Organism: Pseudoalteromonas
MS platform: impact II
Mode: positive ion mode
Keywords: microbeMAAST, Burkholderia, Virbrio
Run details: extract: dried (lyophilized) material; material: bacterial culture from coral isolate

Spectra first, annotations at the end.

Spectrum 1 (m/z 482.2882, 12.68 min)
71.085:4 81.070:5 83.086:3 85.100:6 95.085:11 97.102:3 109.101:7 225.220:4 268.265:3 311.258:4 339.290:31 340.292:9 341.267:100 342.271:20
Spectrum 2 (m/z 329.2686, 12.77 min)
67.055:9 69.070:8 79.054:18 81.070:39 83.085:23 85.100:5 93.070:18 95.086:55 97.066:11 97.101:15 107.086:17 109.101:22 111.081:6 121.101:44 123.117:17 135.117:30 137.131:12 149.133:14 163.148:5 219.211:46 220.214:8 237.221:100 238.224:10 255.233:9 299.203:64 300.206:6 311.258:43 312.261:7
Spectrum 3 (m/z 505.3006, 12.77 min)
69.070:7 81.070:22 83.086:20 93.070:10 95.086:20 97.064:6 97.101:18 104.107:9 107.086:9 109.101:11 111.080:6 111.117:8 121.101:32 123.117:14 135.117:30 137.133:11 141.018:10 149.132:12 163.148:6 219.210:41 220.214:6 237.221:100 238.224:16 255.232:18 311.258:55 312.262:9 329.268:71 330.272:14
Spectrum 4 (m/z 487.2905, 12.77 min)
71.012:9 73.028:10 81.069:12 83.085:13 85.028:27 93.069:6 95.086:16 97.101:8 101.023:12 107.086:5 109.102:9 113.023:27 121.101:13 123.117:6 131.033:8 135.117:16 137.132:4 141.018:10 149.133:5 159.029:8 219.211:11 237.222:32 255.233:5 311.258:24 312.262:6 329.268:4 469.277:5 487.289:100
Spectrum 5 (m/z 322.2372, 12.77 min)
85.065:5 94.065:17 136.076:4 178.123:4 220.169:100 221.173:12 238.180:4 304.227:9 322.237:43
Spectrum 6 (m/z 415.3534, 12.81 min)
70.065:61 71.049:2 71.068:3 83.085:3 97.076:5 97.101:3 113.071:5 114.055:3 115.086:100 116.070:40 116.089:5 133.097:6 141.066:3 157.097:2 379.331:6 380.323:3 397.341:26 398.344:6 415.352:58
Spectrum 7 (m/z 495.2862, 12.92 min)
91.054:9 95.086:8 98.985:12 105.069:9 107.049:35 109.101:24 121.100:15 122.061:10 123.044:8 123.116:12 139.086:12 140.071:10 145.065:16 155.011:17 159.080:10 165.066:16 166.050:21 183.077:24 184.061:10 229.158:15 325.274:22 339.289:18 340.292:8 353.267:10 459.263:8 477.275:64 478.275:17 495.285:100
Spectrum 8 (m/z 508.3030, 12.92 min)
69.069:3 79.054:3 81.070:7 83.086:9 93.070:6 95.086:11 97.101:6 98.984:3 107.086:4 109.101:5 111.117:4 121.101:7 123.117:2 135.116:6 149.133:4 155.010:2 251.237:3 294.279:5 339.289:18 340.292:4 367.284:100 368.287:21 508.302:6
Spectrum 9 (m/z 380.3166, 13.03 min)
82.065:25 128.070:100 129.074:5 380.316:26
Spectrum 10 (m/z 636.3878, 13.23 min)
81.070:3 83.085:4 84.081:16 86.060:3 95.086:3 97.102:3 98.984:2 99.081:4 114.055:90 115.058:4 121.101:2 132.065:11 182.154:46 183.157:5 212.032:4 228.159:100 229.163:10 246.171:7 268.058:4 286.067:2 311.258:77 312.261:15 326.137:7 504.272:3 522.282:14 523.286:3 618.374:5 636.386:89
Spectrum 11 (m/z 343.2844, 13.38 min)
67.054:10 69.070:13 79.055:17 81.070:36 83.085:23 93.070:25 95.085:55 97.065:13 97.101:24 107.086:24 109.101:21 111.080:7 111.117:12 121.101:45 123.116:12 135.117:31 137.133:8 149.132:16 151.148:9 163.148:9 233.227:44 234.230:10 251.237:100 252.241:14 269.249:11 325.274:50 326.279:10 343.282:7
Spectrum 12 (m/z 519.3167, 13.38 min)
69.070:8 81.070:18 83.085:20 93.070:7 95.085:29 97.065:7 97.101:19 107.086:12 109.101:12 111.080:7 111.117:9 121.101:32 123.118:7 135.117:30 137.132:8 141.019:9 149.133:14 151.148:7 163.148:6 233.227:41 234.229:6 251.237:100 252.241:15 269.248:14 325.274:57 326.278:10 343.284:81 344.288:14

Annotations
1 (482.2882): The ion is C22H45NO8P+. Class: Glycerophospholipids.
2 (329.2686): Fragment formulas: 311.258 C19H35O3+, 237.221 C16H29O+, 219.211 C16H27+, 121.101 C9H13+, 95.086 C7H11+, 81.070 C6H9+. The ion is C19H37O4+. Confidence 1.00. Co-elutes with 3, which gives this ion as a fragment: possibly formed in the source.
3 (505.3006): Likely formula C25H44O10 ([M+H]+, ion C25H45O10+).
4 (487.2905): The ion is C25H43O9+. This ion alone may not settle the call. Confidence 0.93.
5 (322.2372): The ion is C19H32NO3+.
6 (415.3534): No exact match. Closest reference: 3-hydroxyhexadecanoyl ornithine, CCCCCCCCCCCCCC(O)CC(=O)NC(CCCN)C(=O)O ([M+H]+ 387.3217), shifted by +28.0313 (+C2H4). So [M+H]+ of C23H46N2O4. The link is tentative.
7 (495.2862): Likely formula C29H38N2O5 ([M+H]+, ion C29H39N2O5+).
Possible structures for C29H38N2O5 [M+H]+ (probability): Ikarugamycin epoxide, CCC1C(C)CC2C3CC4C=CC(O)=C5C(=O)NC(CCCNC(=O)C=CCC4C3C3OC3C12)C5=O: 0.13; Xanthobaccin C, CCC1CC2CC3C4CC=CC(=O)NCCCC5NC(=O)C(=C5O)C(=O)C=CC4CC(=O)C3C2C1C: 0.13; none of these: 0.74
8 (508.3030): The ion is C24H47NO8P+.
9 (380.3166): Likely formula C23H41NO3 ([M+H]+, ion C23H42NO3+).
10 (636.3878): Likely formula C31H58NO10P ([M+H]+, ion C31H59NO10P+). Class: Glycerophospholipids.
Possible structures for C31H58NO10P [M+H]+ (probability): CCCCCCC=CCCCCCCCC(=O)OCC(O)COP(=O)(O)OCC(NC(=O)CCCCCCCC)C(=O)O: 0.45; none of these: 0.55
11 (343.2844): The ion is C20H39O4+. Possibly an in-source product of 12.
12 (519.3167): Likely formula C26H46O10 ([M+H]+, ion C26H47O10+).
